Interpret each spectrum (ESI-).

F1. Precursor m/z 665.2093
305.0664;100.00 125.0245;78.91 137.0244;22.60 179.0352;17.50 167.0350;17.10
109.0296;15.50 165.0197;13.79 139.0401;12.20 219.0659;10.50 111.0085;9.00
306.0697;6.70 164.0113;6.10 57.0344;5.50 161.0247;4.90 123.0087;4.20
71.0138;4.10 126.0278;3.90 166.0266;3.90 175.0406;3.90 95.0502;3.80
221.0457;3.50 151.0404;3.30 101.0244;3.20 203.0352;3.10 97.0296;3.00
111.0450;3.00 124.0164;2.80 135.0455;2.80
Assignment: Ion formula C31H37O16-; adduct and structure open. CE 27.5.
Peaks: m/z 305.0664 C15H13O7- | m/z 219.0659 C12H11O4- | m/z 179.0352 C9H7O4- | m/z 167.0350 C8H7O4- | m/z 165.0197 C8H5O4- | m/z 161.0247 C9H5O3- | m/z 139.0401 C7H7O3- | m/z 137.0244 C7H5O3- | m/z 125.0245 C6H5O3- | m/z 111.0085 C5H3O3- | m/z 109.0296 C6H5O2- | m/z 71.0138 C3H3O2- | m/z 57.0344 C3H5O-

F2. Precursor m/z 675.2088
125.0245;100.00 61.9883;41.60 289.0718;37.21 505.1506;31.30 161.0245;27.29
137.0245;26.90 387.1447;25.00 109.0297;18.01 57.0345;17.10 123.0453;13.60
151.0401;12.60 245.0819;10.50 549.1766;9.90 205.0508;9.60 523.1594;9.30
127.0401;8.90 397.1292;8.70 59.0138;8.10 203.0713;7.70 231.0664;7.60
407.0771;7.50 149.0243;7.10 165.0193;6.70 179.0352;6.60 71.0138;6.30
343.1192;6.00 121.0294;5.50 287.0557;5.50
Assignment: Ion formula C36H35O13-; adduct and structure open. CE 27.5.
Peaks: m/z 549.1766 C30H29O10- | m/z 505.1506 C28H25O9- | m/z 407.0771 C22H15O8- | m/z 397.1292 C22H21O7- | m/z 343.1192 C19H19O6- | m/z 289.0718 C15H13O6- | m/z 245.0819 C14H13O4- | m/z 231.0664 C13H11O4- | m/z 205.0508 C11H9O4- | m/z 203.0713 C12H11O3- | m/z 179.0352 C9H7O4- | m/z 165.0193 C8H5O4- | m/z 161.0245 C9H5O3- | m/z 151.0401 C8H7O3- | m/z 149.0243 C8H5O3- | m/z 137.0245 C7H5O3- | m/z 127.0401 C6H7O3- | m/z 125.0245 C6H5O3- | m/z 123.0453 C7H7O2- | m/z 121.0294 C7H5O2- | m/z 109.0297 C6H5O2- | m/z 71.0138 C3H3O2- | m/z 59.0138 C2H3O2- | m/z 57.0345 C3H5O-

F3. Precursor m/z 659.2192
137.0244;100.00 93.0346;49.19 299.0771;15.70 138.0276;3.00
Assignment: Ion formula C29H39O17-; adduct and structure open. Class: Prenol lipids. CE 27.5.
Peaks: m/z 299.0771 C13H15O8- | m/z 137.0244 C7H5O3- | m/z 93.0346 C6H5O-

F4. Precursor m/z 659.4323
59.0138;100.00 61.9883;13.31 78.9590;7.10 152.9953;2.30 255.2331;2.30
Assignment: No annotation. CE 27.5.

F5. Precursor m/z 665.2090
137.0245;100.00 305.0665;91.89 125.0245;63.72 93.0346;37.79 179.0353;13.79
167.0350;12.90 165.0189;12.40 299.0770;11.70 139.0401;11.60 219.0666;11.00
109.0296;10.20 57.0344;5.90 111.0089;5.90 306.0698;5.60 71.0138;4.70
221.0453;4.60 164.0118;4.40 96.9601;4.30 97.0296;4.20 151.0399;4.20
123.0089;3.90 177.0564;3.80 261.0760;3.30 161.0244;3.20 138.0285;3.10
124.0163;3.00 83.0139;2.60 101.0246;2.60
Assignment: Ion formula C31H37O16-; adduct and structure open. CE 27.5.
Peaks: m/z 305.0665 C15H13O7- | m/z 221.0453 C11H9O5- | m/z 219.0666 C12H11O4- | m/z 179.0353 C9H7O4- | m/z 167.0350 C8H7O4- | m/z 165.0189 C8H5O4- | m/z 151.0399 C8H7O3- | m/z 139.0401 C7H7O3- | m/z 137.0245 C7H5O3- | m/z 125.0245 C6H5O3- | m/z 111.0089 C5H3O3- | m/z 109.0296 C6H5O2- | m/z 97.0296 C5H5O2- | m/z 93.0346 C6H5O- | m/z 71.0138 C3H3O2- | m/z 57.0344 C3H5O-

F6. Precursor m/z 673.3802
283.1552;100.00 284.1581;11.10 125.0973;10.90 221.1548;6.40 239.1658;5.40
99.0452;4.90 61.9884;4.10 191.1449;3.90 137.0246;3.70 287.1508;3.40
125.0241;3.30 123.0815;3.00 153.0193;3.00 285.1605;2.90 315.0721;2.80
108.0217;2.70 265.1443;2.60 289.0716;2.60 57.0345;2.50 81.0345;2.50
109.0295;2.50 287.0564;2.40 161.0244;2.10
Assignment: Not annotated. CE 27.5.

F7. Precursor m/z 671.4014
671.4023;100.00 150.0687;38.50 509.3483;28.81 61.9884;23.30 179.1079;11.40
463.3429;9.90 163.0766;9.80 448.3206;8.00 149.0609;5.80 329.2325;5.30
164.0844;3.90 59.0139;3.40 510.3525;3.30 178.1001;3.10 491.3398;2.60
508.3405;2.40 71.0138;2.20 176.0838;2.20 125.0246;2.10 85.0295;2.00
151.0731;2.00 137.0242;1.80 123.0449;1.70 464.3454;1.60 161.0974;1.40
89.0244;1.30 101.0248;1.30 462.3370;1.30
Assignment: Ion formula C35H59O12-; adduct and structure open. Class: Prenol lipids. CE 27.5.
Peaks: m/z 671.4023 C35H59O12- precursor | m/z 509.3483 C29H49O7- | m/z 491.3398 C29H47O6- | m/z 463.3429 C28H47O5- | m/z 448.3206 C27H44O5-• | m/z 179.1079 C11H15O2- | m/z 164.0844 C10H12O2-• | m/z 163.0766 C10H11O2- | m/z 150.0687 C9H10O2-• | m/z 149.0609 C9H9O2- | m/z 137.0242 C7H5O3- | m/z 125.0246 C6H5O3- | m/z 123.0449 C7H7O2- | m/z 85.0295 C4H5O2- | m/z 71.0138 C3H3O2- | m/z 59.0139 C2H3O2-

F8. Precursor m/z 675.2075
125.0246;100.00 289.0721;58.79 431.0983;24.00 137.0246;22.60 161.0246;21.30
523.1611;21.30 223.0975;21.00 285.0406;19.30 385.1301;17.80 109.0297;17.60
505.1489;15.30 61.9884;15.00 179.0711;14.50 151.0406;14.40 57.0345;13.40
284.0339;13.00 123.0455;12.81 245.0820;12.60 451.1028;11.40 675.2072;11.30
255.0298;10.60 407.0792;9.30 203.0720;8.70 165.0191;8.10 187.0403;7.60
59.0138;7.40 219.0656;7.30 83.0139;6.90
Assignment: Ion formula C36H35O13-; adduct and structure open. CE 27.5.
Peaks: m/z 675.2072 C36H35O13- precursor | m/z 523.1611 C28H27O10- | m/z 431.0983 C21H19O10- | m/z 407.0792 C22H15O8- | m/z 385.1301 C21H21O7- | m/z 289.0721 C15H13O6- | m/z 285.0406 C15H9O6- | m/z 284.0339 C15H8O6-• | m/z 245.0820 C14H13O4- | m/z 223.0975 C12H15O4- | m/z 203.0720 C12H11O3- | m/z 187.0403 C11H7O3- | m/z 179.0711 C10H11O3- | m/z 165.0191 C8H5O4- | m/z 161.0246 C9H5O3- | m/z 151.0406 C8H7O3- | m/z 137.0246 C7H5O3- | m/z 125.0246 C6H5O3- | m/z 123.0455 C7H7O2- | m/z 109.0297 C6H5O2- | m/z 83.0139 C4H3O2- | m/z 59.0138 C2H3O2- | m/z 57.0345 C3H5O-

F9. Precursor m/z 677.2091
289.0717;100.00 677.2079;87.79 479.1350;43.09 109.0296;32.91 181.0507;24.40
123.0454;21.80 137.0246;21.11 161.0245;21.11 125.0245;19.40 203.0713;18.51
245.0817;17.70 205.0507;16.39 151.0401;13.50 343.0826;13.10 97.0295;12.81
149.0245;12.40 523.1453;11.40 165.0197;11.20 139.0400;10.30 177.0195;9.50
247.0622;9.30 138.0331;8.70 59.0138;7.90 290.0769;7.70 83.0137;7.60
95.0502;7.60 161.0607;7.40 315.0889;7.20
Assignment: C32H37O16-; most likely C32H38O16 as [M-H]-. No structure assigned. CE 27.5.
Peaks: m/z 677.2079 C32H37O16- precursor | m/z 479.1350 C26H23O9- | m/z 343.0826 C18H15O7- | m/z 315.0889 C17H15O6- | m/z 289.0717 C15H13O6- | m/z 247.0622 C13H11O5- | m/z 245.0817 C14H13O4- | m/z 205.0507 C11H9O4- | m/z 203.0713 C12H11O3- | m/z 181.0507 C9H9O4- | m/z 177.0195 C9H5O4- | m/z 165.0197 C8H5O4- | m/z 161.0607 C10H9O2- | m/z 161.0245 C9H5O3- | m/z 151.0401 C8H7O3- | m/z 149.0245 C8H5O3- | m/z 139.0400 C7H7O3- | m/z 137.0246 C7H5O3- | m/z 125.0245 C6H5O3- | m/z 123.0454 C7H7O2- | m/z 109.0296 C6H5O2- | m/z 97.0295 C5H5O2- | m/z 95.0502 C6H7O- | m/z 83.0137 C4H3O2- | m/z 59.0138 C2H3O2-

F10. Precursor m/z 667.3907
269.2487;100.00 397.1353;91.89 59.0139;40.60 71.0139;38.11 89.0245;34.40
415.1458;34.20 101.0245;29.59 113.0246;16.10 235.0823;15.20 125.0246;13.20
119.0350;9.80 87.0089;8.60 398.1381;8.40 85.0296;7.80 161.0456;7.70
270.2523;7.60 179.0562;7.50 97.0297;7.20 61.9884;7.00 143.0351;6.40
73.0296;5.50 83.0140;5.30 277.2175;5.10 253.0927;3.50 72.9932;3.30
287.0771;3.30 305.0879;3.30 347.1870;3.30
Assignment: Ion formula C32H59O14-; adduct and structure open. Class: Glycerolipids. CE 27.5.
Peaks: m/z 415.1458 C15H27O13- | m/z 397.1353 C15H25O12- | m/z 277.2175 C18H29O2- | m/z 269.2487 C17H33O2- | m/z 235.0823 C9H15O7- | m/z 179.0562 C6H11O6- | m/z 161.0456 C6H9O5- | m/z 143.0351 C6H7O4- | m/z 125.0246 C6H5O3- | m/z 119.0350 C4H7O4- | m/z 113.0246 C5H5O3- | m/z 101.0245 C4H5O3- | m/z 97.0297 C5H5O2- | m/z 89.0245 C3H5O3- | m/z 87.0089 C3H3O3- | m/z 85.0296 C4H5O2- | m/z 83.0140 C4H3O2- | m/z 73.0296 C3H5O2- | m/z 71.0139 C3H3O2- | m/z 59.0139 C2H3O2-

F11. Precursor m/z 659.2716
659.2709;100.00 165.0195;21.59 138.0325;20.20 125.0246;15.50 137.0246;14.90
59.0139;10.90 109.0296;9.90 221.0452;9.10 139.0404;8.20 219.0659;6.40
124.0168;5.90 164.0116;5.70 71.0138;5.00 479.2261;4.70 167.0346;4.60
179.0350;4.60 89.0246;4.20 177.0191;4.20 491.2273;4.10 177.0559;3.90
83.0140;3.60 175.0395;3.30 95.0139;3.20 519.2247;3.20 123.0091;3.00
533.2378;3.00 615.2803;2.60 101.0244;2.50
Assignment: Ion formula C34H43O13-; adduct and structure open. CE 27.5.
Peaks: m/z 659.2709 C34H43O13- precursor | m/z 519.2247 C27H35O10- | m/z 221.0452 C11H9O5- | m/z 219.0659 C12H11O4- | m/z 179.0350 C9H7O4- | m/z 177.0559 C10H9O3- | m/z 177.0191 C9H5O4- | m/z 167.0346 C8H7O4- | m/z 165.0195 C8H5O4- | m/z 139.0404 C7H7O3- | m/z 138.0325 C7H6O3-• | m/z 137.0246 C7H5O3- | m/z 125.0246 C6H5O3- | m/z 124.0168 C6H4O3-• | m/z 109.0296 C6H5O2- | m/z 101.0244 C4H5O3- | m/z 95.0139 C5H3O2- | m/z 89.0246 C3H5O3- | m/z 83.0140 C4H3O2- | m/z 71.0138 C3H3O2- | m/z 59.0139 C2H3O2-

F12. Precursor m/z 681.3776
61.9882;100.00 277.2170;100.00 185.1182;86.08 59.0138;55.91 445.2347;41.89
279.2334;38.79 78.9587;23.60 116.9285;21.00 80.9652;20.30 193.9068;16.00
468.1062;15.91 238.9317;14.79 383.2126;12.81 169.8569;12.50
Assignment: No confident match or formula. CE 27.5.

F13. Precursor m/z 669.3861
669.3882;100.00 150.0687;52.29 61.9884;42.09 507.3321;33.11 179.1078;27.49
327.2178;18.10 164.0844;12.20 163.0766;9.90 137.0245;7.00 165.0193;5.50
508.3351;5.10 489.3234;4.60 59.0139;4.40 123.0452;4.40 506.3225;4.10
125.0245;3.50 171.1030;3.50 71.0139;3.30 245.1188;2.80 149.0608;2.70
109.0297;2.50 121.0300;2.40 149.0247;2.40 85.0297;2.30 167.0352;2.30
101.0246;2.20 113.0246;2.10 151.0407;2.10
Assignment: Ion formula C35H57O12-; adduct and structure open. CE 27.5.
Peaks: m/z 669.3882 C35H57O12- precursor | m/z 489.3234 C29H45O6- | m/z 327.2178 C18H31O5- | m/z 245.1188 C15H17O3- | m/z 179.1078 C11H15O2- | m/z 171.1030 C9H15O3- | m/z 167.0352 C8H7O4- | m/z 165.0193 C8H5O4- | m/z 164.0844 C10H12O2-• | m/z 163.0766 C10H11O2- | m/z 151.0407 C8H7O3- | m/z 150.0687 C9H10O2-• | m/z 149.0608 C9H9O2- | m/z 149.0247 C8H5O3- | m/z 137.0245 C7H5O3- | m/z 125.0245 C6H5O3- | m/z 123.0452 C7H7O2- | m/z 121.0300 C7H5O2- | m/z 113.0246 C5H5O3- | m/z 109.0297 C6H5O2- | m/z 101.0246 C4H5O3- | m/z 85.0297 C4H5O2- | m/z 71.0139 C3H3O2- | m/z 59.0139 C2H3O2-

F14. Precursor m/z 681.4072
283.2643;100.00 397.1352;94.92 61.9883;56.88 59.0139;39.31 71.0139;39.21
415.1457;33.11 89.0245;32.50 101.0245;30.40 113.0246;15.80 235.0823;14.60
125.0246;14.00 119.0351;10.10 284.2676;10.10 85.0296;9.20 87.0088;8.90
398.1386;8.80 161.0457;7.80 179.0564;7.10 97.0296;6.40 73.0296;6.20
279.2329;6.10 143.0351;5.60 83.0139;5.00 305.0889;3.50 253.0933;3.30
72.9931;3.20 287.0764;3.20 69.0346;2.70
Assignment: Ion formula C33H61O14-; adduct and structure open. CE 27.5.
Peaks: m/z 415.1457 C15H27O13- | m/z 397.1352 C15H25O12- | m/z 283.2643 C18H35O2- | m/z 279.2329 C18H31O2- | m/z 235.0823 C9H15O7- | m/z 179.0564 C6H11O6- | m/z 161.0457 C6H9O5- | m/z 143.0351 C6H7O4- | m/z 125.0246 C6H5O3- | m/z 119.0351 C4H7O4- | m/z 113.0246 C5H5O3- | m/z 101.0245 C4H5O3- | m/z 97.0296 C5H5O2- | m/z 89.0245 C3H5O3- | m/z 87.0088 C3H3O3- | m/z 85.0296 C4H5O2- | m/z 83.0139 C4H3O2- | m/z 73.0296 C3H5O2- | m/z 71.0139 C3H3O2- | m/z 59.0139 C2H3O2-

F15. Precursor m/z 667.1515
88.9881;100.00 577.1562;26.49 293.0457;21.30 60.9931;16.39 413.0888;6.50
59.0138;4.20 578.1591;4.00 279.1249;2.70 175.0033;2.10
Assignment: Ion formula C29H31O18-; adduct and structure open. CE 27.5.
Peaks: m/z 577.1562 C27H29O14- (C2H2O4 lost) | m/z 413.0888 C21H17O9- | m/z 293.0457 C17H9O5- | m/z 88.9881 C2HO4- | m/z 60.9931 CHO3- | m/z 59.0138 C2H3O2-

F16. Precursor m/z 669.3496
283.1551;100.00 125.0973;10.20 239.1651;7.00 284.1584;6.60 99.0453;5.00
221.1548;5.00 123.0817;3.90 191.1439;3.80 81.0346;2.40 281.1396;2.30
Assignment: Precursor ion composition C34H53O13-; no structure assigned. CE 27.5.
Peaks: m/z 283.1551 C15H23O5- | m/z 239.1651 C14H23O3- | m/z 221.1548 C14H21O2- | m/z 125.0973 C8H13O- | m/z 99.0453 C5H7O2-

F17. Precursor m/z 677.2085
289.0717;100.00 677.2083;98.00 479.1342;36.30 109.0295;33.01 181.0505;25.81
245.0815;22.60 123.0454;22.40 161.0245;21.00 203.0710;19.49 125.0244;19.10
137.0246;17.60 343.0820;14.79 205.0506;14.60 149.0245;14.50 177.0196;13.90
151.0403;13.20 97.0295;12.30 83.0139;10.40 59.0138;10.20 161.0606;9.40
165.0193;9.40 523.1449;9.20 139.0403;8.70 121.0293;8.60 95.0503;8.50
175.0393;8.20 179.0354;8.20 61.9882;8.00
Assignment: C32H37O16-; most likely C32H38O16 as [M-H]-. No structure assigned. CE 27.5.
Peaks: m/z 677.2083 C32H37O16- precursor | m/z 289.0717 C15H13O6- | m/z 205.0506 C11H9O4- | m/z 203.0710 C12H11O3- | m/z 181.0505 C9H9O4- | m/z 179.0354 C9H7O4- | m/z 177.0196 C9H5O4- | m/z 165.0193 C8H5O4- | m/z 161.0606 C10H9O2- | m/z 161.0245 C9H5O3- | m/z 151.0403 C8H7O3- | m/z 149.0245 C8H5O3- | m/z 139.0403 C7H7O3- | m/z 137.0246 C7H5O3- | m/z 125.0244 C6H5O3- | m/z 123.0454 C7H7O2- | m/z 121.0293 C7H5O2- | m/z 109.0295 C6H5O2- | m/z 97.0295 C5H5O2- | m/z 95.0503 C6H7O- | m/z 83.0139 C4H3O2- | m/z 59.0138 C2H3O2-

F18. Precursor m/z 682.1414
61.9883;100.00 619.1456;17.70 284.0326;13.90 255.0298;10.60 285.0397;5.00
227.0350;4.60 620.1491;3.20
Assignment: No annotation. CE 27.5.

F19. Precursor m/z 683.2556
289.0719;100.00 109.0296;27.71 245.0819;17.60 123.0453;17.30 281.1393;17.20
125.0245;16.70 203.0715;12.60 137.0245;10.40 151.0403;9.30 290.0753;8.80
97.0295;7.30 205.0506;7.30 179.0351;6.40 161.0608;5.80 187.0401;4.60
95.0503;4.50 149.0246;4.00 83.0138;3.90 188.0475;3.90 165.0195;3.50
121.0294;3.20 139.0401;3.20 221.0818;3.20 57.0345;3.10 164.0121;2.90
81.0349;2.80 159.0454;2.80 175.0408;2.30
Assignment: Tentative composition C32H43O16-. CE 27.5.
Peaks: m/z 289.0719 C15H13O6- | m/z 281.1393 C15H21O5- | m/z 245.0819 C14H13O4- | m/z 205.0506 C11H9O4- | m/z 203.0715 C12H11O3- | m/z 187.0401 C11H7O3- | m/z 179.0351 C9H7O4- | m/z 161.0608 C10H9O2- | m/z 151.0403 C8H7O3- | m/z 149.0246 C8H5O3- | m/z 137.0245 C7H5O3- | m/z 125.0245 C6H5O3- | m/z 123.0453 C7H7O2- | m/z 109.0296 C6H5O2- | m/z 97.0295 C5H5O2- | m/z 95.0503 C6H7O-

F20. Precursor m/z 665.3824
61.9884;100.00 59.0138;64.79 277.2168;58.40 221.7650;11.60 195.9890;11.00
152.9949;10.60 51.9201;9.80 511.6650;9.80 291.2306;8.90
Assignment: No annotation. CE 27.5.

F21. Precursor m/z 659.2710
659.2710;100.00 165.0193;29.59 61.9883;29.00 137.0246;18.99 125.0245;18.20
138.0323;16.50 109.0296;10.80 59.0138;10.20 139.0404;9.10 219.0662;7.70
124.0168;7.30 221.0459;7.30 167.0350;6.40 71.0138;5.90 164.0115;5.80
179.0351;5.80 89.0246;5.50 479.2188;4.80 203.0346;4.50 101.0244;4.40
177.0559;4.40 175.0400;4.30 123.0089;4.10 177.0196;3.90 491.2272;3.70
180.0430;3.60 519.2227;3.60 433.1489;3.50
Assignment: Ion formula C34H43O13-; adduct and structure open. CE 27.5.
Peaks: m/z 659.2710 C34H43O13- precursor | m/z 221.0459 C11H9O5- | m/z 219.0662 C12H11O4- | m/z 203.0346 C11H7O4- | m/z 180.0430 C9H8O4-• | m/z 179.0351 C9H7O4- | m/z 177.0559 C10H9O3- | m/z 177.0196 C9H5O4- | m/z 175.0400 C10H7O3- | m/z 167.0350 C8H7O4- | m/z 165.0193 C8H5O4- | m/z 139.0404 C7H7O3- | m/z 138.0323 C7H6O3-• | m/z 137.0246 C7H5O3- | m/z 125.0245 C6H5O3- | m/z 124.0168 C6H4O3-• | m/z 109.0296 C6H5O2- | m/z 101.0244 C4H5O3- | m/z 89.0246 C3H5O3- | m/z 71.0138 C3H3O2- | m/z 59.0138 C2H3O2-

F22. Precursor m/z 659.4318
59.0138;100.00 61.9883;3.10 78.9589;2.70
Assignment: Unknown. CE 27.5.

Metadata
Species named by the depositors: Laurus nobilis
Instrument: Q Exactive
Data set: Reference metabolome of Laurus nobilis, several tissues, redundant spectra removed
